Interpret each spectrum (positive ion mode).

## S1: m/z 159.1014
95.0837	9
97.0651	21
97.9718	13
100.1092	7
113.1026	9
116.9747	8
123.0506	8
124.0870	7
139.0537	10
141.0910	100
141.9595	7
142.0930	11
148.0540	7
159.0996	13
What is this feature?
Ion formula C8H15O3+; adduct and structure open. Confidence 0.99. Retention 111 s.
Annotated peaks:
  141.0910 C8H13O2+ (H2O lost)
  97.0651 C6H9O+ (C2H6O2 lost)

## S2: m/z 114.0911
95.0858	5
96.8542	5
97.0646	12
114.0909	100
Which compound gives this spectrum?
Ion formula C6H12NO+; adduct and structure open. Confidence 0.98. Retention 119 s.
Annotated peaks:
  114.0909 C6H12NO+ precursor
  97.0646 C6H9O+ (NH3 lost)

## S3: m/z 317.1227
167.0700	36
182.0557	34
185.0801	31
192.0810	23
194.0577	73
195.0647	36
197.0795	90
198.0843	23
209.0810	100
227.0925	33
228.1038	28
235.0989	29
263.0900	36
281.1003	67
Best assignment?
Ion C14H21O8+, likely [M+H]+ of C14H20O8; structure open. Confidence 0.95. Retention 160 s.
Annotated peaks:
  281.1003 C14H17O6+ (2 H2O lost)
  263.0900 C14H15O5+ (3 H2O lost)
  227.0925 C11H15O5+ (C3H6O3 lost)
  209.0810 C11H13O4+
  197.0795 C10H13O4+
  195.0647 C10H11O4+
  194.0577 C10H10O4+•
  185.0801 C9H13O4+
  167.0700 C9H11O3+

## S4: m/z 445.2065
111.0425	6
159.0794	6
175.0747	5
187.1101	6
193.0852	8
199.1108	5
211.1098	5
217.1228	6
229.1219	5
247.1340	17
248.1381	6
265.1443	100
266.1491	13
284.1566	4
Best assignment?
C21H32O10, [M+H]+: CC(C=CC1(O)C2(C)COC1(C)CC(OC1OC(CO)C(O)C(O)C1O)C2)=CC(=O)O or an isomer (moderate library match). Retention 172 s.
Annotated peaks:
  265.1443 C15H21O4+
  247.1340 C15H19O3+
  229.1219 C15H17O2+
  217.1228 C14H17O2+
  199.1108 C14H15O+
  193.0852 C11H13O3+
  175.0747 C11H11O2+
  159.0794 C11H11O+

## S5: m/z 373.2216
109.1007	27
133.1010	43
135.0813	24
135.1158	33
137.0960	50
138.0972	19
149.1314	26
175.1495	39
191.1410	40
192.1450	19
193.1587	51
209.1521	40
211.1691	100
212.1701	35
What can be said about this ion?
Ion C19H33O7+, likely [M+H]+ of C19H32O7; structure open. Confidence 0.96. Retention 195 s.
Annotated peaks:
  211.1691 C13H23O2+
  209.1521 C13H21O2+
  193.1587 C13H21O+
  149.1314 C11H17+
  137.0960 C9H13O+
  135.1158 C10H15+
  135.0813 C9H11O+
  133.1010 C10H13+
  109.1007 C8H13+

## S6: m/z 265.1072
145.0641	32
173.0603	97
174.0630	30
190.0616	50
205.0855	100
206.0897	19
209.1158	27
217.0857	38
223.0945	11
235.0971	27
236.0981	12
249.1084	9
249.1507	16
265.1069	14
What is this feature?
Ion formula C14H17O5+; adduct and structure open. Confidence 1.00. Retention 206 s.
Annotated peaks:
  265.1069 C14H17O5+ precursor
  235.0971 C13H15O4+ (CH2O lost)
  217.0857 C13H13O3+ (CH4O2 lost)
  209.1158 C12H17O3+ (C2O2 lost)
  205.0855 C12H13O3+ (C2H4O2 lost)
  190.0616 C11H10O3+•
  173.0603 C11H9O2+ (C3H8O3 lost)
  145.0641 C10H9O+
Structure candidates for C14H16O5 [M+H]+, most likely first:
  COC(=O)C=CC=Cc1cc(OC)c(O)c(OC)c1 13%
  not listed 87%

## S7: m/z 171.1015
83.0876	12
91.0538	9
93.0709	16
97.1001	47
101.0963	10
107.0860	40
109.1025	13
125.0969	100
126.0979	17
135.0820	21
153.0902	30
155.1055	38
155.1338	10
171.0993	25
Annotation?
Ion formula C9H15O3+; adduct and structure open. Confidence 0.99. Retention 206 s.
Annotated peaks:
  153.0902 C9H13O2+ (H2O lost)
  125.0969 C8H13O+ (CH2O2 lost)
  107.0860 C8H11+ (CH2O2 + H2O lost)
  101.0963 C6H13O+ (C3H2O2 lost)
  97.1001 C7H13+ (C2H2O3 lost)
  93.0709 C7H9+ (C2H6O3 lost)
  91.0538 C7H7+ (C2H8O3 lost)

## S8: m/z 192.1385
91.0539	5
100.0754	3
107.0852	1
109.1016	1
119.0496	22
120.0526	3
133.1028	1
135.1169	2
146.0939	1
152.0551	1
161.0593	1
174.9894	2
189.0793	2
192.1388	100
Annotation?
Ion C12H18NO+, likely [M+H]+ of C12H17NO; structure open. Confidence 0.97. Retention 274 s.
Annotated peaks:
  192.1388 C12H18NO+ precursor
  135.1169 C10H15+ (C2H3NO lost)
  119.0496 C8H7O+ (C4H11N lost)
  109.1016 C8H13+ (C4H5NO lost)
  107.0852 C8H11+ (C4H7NO lost)
  100.0754 C5H10NO+ (C7H8 lost)
  91.0539 C7H7+
Structure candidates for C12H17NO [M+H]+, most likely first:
  DEET, CCN(CC)C(=O)c1cccc(C)c1 32%
  N,N-diethyl-2-methylbenzamide, CCN(CC)C(=O)c1ccccc1C 6%
  not listed 62%

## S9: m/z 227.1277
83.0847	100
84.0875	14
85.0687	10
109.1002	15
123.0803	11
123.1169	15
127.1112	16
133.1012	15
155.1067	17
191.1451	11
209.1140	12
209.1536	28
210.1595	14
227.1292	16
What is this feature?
Ion formula C12H19O4+; adduct and structure open. Confidence 0.98. Retention 326 s.
Annotated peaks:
  227.1292 C12H19O4+ precursor
  155.1067 C9H15O2+ (C3H4O2 lost)
  133.1012 C10H13+ (C2H6O4 lost)
  127.1112 C8H15O+
  123.1169 C9H15+
  123.0803 C8H11O+
  109.1002 C8H13+
  83.0847 C6H11+

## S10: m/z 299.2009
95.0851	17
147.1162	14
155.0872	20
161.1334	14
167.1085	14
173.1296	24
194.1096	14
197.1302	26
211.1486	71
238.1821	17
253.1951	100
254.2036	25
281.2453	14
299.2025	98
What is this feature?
Ion formula C20H27O2+; adduct and structure open. Confidence 0.99. Retention 350 s.
Annotated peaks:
  299.2025 C20H27O2+ precursor
  254.2036 C19H26+•
  253.1951 C19H25+ (CH2O2 lost)
  211.1486 C16H19+ (C4H8O2 lost)
  194.1096 C15H14+•
  161.1334 C12H17+
  147.1162 C11H15+
  95.0851 C7H11+
Structure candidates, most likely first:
  CC(C)c1ccc2c(c1)C(O)CC1C(C)(C(=O)O)CCCC21C as [M+H-H2O]+ 19%
  CC(C)c1ccc2c(c1)CC1OC(=O)C3(C)CCCC2(C)C13 as [M+H]+ 7%
  not listed 74%

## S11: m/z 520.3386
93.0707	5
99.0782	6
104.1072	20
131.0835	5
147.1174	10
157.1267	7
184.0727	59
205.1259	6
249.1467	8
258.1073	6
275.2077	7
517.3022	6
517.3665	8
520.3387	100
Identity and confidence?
lysophosphatidylcholine; LPC 18:2; C26H50NO7P; [M+H]+. Double-bond position and branching are not determined. Retention 360 s.
Annotated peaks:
  520.3387 C26H51NO7P+ precursor
  249.1467 C15H21O3+
  184.0727 C5H15NO4P+
  147.1174 C11H15+
  104.1072 C5H14NO+
  93.0707 C7H9+

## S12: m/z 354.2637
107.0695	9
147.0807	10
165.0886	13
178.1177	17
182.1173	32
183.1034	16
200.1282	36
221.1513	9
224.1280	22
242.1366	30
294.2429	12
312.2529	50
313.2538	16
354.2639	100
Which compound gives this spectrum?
Ion formula C20H36NO4+; adduct and structure open. Confidence 1.00. Retention 375 s.
Annotated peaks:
  354.2639 C20H36NO4+ precursor
  312.2529 C18H34NO3+ (C2H2O lost)
  294.2429 C18H32NO2+ (C2H4O2 lost)
  224.1280 C12H18NO3+
  200.1282 C10H18NO3+
  183.1034 C13H13N+•
  182.1173 C10H16NO2+
  147.0807 C10H11O+
  107.0695 C4H11O3+

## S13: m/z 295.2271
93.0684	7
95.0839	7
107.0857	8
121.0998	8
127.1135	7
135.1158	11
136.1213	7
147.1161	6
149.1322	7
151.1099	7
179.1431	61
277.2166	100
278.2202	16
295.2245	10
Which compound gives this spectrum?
Level 3: C18H30O3 | [M+H]+ | FA 18:3;O or isomer. Retention 382 s.
Annotated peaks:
  295.2245 C18H31O3+ precursor
  277.2166 C18H29O2+ (H2O lost)
  179.1431 C12H19O+
  149.1322 C11H17+
  147.1161 C11H15+
  135.1158 C10H15+
  107.0857 C8H11+

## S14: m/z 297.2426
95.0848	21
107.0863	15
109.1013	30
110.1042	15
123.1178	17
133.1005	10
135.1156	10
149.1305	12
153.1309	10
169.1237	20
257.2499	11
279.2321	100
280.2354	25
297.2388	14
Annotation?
Ion formula C18H33O3+; adduct and structure open. Confidence 1.00. Retention 398 s.
Annotated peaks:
  279.2321 C18H31O2+ (H2O lost)
  133.1005 C10H13+
  123.1178 C9H15+
  109.1013 C8H13+
  107.0863 C8H11+
  95.0848 C7H11+

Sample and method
Organism or sample type: Homo sapiens
Acquired on: maXis
Material: house floor surface swab
Study: Amazon urbanization skin and environmental samples
Repository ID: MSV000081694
